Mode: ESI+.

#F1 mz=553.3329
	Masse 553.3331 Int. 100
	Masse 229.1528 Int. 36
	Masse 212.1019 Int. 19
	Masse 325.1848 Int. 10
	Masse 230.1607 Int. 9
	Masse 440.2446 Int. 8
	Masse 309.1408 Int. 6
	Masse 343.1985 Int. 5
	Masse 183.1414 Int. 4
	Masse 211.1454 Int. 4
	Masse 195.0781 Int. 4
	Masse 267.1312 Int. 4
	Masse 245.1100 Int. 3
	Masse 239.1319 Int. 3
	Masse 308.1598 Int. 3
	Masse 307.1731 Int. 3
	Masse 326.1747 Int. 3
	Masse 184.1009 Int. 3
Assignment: Assigned ions: 229.1528 C11H21N2O3+, 212.1019 C9H14N3O3+. C26H45N6O7+; most likely C26H44N6O7 as [M+H]+. No structure assigned. Estimated probability 0.95. Eluted at 2.7 min.

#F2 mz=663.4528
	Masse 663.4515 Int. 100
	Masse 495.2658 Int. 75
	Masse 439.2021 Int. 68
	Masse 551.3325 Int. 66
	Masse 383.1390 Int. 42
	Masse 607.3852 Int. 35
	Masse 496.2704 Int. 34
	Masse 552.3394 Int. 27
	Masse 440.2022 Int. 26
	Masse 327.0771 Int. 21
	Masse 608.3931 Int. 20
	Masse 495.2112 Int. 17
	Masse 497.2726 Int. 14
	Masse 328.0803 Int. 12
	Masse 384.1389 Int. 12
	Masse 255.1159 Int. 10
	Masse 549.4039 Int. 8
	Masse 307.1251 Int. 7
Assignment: C42H63O4P, [M+H]+: Tris(2,4-di-tert-butylphenyl)phosphate or an isomer (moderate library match). c1cc(C(C)(C)C)cc(C(C)(C)C)c1OP(=O)(Oc1ccc(C(C)(C)C)cc1C(C)(C)C)Oc1ccc(C(C)(C)C)cc1C(C)(C)C. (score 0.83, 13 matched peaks). Eluted at 9.2 min.

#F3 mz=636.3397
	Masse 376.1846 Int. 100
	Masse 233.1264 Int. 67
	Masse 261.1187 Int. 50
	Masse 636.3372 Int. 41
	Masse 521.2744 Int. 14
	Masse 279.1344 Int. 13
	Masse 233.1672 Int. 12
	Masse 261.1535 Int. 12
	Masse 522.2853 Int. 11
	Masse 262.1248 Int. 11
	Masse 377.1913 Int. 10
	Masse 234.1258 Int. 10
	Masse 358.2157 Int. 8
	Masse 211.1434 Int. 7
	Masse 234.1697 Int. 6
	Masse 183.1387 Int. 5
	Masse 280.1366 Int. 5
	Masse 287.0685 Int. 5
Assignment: C34H46N5O7+; most likely C34H45N5O7 as [M+H]+. No structure assigned. Estimated probability 0.96. Eluted at 3.2 min.
Candidates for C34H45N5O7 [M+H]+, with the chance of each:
- 0.12 CCC(C)C(NC(=O)C(N)Cc1ccccc1)C(=O)N1CCCC1C(=O)NC(Cc1ccc(O)cc1)C(=O)N1CCCC1C(=O)O (in silico)
- 0.03 CC(C)CC(NC(=O)C(N)Cc1ccccc1)C(=O)N1CCCC1C(=O)NC(Cc1ccc(O)cc1)C(=O)N1CCCC1C(=O)O (in silico)
- 0.85 other

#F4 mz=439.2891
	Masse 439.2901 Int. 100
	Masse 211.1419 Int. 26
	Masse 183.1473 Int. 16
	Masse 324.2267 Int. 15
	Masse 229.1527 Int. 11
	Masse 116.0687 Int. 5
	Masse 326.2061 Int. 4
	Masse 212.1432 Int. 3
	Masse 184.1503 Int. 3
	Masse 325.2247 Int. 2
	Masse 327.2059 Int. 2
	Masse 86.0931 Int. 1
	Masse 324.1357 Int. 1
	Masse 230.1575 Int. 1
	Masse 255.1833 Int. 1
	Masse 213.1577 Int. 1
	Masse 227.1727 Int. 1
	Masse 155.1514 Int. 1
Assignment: C22H39N4O5+; most likely C22H38N4O5 as [M+H]+. No structure assigned. Class: Polypeptides. Estimated probability 0.96. Eluted at 3.0 min.
Candidates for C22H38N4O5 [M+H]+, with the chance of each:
- 0.07 CC(C)CC(N)C(=O)N1CCCC1C(=O)NC(CC(C)C)C(=O)N1CCCC1C(=O)O (in silico)
- 0.04 CCC(C)C(N)C(=O)N1CCCC1C(=O)NC(CC(C)C)C(=O)N1CCCC1C(=O)O (in silico)
- 0.03 CCC(C)C(NC(=O)C1CCCN1C(=O)C(N)CC(C)C)C(=O)N1CCCC1C(=O)O (in silico)
- 0.86 other

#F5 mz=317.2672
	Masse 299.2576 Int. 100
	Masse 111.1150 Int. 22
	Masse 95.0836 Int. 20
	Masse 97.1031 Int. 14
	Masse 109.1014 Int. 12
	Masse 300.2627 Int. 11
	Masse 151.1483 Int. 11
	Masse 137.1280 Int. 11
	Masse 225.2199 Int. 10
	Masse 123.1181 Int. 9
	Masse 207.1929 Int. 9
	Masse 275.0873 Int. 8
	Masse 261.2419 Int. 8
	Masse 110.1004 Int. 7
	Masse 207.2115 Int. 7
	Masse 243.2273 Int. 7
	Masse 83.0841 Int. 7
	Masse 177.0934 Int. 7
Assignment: C18H36O4, [M+H]+: MG 15:0 or an isomer (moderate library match). The spectrum gives chain length, not branching or attachment site. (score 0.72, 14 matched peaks). Eluted at 6.7 min.

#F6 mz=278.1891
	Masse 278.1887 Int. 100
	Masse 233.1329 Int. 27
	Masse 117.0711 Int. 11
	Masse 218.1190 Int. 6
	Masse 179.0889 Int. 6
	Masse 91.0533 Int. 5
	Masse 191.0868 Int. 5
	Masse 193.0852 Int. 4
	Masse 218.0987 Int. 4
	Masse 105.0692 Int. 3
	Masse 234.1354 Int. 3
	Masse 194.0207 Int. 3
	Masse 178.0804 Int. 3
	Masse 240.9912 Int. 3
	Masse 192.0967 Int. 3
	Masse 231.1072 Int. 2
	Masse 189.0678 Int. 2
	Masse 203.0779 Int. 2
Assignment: The ion is C20H24N+. Class: Dibenzocycloheptenes. Estimated probability 1.00. Eluted at 4.2 min.

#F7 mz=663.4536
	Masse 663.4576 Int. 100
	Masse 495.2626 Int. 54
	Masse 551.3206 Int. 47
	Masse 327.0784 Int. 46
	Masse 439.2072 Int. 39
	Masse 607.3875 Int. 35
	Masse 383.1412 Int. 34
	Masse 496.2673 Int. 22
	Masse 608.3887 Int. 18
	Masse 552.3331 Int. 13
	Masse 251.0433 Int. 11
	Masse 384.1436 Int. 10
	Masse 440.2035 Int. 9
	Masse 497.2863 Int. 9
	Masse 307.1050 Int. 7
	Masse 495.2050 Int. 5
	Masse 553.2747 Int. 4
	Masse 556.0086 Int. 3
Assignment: Main product ions: 607.3875 C38H56O4P+, 495.2626 C30H40O4P+. [M+H]+, C42H63O4P, O(c1ccc(C(C)(C)C)cc1C(C)(C)C)P(=O)(Oc1ccc(C(C)(C)C)cc1C(C)(C)C)Oc1ccc(C(C)(C)C)cc1C(C)(C)C, Tris(2,4-di-tert-butylphenyl)phosphate [level 2] Isomers are not excluded. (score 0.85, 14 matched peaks). Eluted at 9.2 min.

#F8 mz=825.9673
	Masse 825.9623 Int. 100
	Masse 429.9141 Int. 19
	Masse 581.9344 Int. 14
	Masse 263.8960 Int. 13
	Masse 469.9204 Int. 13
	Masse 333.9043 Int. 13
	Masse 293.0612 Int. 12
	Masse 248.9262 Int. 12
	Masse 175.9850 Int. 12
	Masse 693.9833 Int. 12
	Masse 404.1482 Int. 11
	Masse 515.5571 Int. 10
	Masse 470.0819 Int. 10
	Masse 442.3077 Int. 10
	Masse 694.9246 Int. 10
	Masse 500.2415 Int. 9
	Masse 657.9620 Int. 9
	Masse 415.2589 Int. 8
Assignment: Unassigned. Eluted at 2.5 min.

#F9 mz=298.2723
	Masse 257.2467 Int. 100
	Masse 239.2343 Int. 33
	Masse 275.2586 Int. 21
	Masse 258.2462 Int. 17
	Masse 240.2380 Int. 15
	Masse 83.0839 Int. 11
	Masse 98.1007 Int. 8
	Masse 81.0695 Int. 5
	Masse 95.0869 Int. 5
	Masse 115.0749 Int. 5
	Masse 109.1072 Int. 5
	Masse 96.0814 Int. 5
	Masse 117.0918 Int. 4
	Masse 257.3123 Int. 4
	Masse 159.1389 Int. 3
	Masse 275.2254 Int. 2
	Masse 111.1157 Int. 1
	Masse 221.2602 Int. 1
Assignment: The ion is C18H36NO2+. Estimated probability 0.95. Eluted at 7.6 min.

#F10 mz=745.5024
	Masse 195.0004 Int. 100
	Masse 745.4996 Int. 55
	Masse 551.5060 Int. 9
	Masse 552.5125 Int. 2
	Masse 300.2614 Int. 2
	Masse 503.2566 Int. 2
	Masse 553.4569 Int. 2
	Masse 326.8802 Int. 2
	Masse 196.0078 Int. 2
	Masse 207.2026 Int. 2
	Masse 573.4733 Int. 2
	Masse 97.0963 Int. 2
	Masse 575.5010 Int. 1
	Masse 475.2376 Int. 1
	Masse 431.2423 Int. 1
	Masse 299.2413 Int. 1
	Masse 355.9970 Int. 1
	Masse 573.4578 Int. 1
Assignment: C38H75NaO10P+; most likely C38H75O10P as [M+Na]+. No structure assigned. Estimated probability 0.95. Eluted at 9.9 min.

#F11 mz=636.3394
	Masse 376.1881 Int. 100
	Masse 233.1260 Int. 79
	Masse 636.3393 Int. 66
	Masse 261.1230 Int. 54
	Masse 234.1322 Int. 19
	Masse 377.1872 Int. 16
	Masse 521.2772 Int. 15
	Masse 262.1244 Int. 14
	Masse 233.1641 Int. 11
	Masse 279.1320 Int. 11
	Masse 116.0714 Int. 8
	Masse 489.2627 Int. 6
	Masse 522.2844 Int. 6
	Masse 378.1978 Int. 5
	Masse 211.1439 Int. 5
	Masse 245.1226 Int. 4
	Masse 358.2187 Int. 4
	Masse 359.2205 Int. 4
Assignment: C34H46N5O7+; most likely C34H45N5O7 as [M+H]+. No structure assigned. Estimated probability 0.95. Eluted at 3.2 min.
Candidates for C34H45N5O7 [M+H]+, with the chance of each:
- 0.06 CC(C)CC(NC(=O)C(N)Cc1ccccc1)C(=O)N1CCCC1C(=O)NC(Cc1ccc(O)cc1)C(=O)N1CCCC1C(=O)O (in silico)
- 0.05 CCC(C)C(NC(=O)C(N)Cc1ccccc1)C(=O)N1CCCC1C(=O)NC(Cc1ccc(O)cc1)C(=O)N1CCCC1C(=O)O (in silico)
- 0.89 other

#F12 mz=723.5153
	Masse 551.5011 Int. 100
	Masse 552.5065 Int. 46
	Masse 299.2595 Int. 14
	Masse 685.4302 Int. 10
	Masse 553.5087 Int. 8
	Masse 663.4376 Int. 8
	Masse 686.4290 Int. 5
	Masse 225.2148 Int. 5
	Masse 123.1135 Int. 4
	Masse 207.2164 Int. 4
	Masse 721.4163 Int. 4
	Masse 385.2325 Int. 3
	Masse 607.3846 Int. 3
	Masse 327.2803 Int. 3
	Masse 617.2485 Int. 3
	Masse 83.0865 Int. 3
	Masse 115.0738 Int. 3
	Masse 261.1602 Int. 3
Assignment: Main product ions: 551.5011 C35H67O4+, 299.2595 C18H35O3+. Tentative composition C38H76O10P+. Eluted at 8.9 min.

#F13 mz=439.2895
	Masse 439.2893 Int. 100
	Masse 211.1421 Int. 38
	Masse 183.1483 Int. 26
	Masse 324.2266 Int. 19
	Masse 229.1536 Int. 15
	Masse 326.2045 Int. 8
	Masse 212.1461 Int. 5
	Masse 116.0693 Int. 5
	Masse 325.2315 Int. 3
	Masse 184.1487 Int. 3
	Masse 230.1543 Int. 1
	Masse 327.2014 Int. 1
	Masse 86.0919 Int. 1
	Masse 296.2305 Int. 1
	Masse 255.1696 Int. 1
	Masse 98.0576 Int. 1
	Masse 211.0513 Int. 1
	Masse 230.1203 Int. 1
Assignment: C22H39N4O5+; most likely C22H38N4O5 as [M+H]+. No structure assigned. Estimated probability 0.97. Eluted at 3.0 min.
Candidates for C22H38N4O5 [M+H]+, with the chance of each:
- 0.07 CC(C)CC(N)C(=O)N1CCCC1C(=O)NC(CC(C)C)C(=O)N1CCCC1C(=O)O (in silico)
- 0.04 CCC(C)C(N)C(=O)N1CCCC1C(=O)NC(CC(C)C)C(=O)N1CCCC1C(=O)O (in silico)
- 0.03 CCC(C)C(NC(=O)C1CCCN1C(=O)C(N)CC(C)C)C(=O)N1CCCC1C(=O)O (in silico)
- 0.86 other

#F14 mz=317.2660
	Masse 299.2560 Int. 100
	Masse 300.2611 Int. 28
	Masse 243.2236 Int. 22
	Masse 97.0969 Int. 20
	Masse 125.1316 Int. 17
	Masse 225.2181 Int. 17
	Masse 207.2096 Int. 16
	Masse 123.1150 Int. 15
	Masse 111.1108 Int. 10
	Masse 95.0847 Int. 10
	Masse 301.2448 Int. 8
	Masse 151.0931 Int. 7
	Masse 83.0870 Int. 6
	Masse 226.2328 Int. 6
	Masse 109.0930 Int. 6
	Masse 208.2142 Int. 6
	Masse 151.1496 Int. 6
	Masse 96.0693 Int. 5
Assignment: C18H37O4+; most likely C18H36O4 as [M+H]+. No structure assigned. Estimated probability 0.93. Eluted at 6.7 min.

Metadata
Source: Staphylococcus aureus
MS platform: maXis
Preparation in this study: Extraction with 50/50 ethyl acetate/methanol, cleanup on Oasis HLB SPE cartridges (30 mg), LC-MS/MS on a maXis instrument.
This injection: material: bacterial isolate extract; clinical group: atopic dermatitis; extract: ethyl acetate/methanol 50/50, SPE Oasis HLB
Project: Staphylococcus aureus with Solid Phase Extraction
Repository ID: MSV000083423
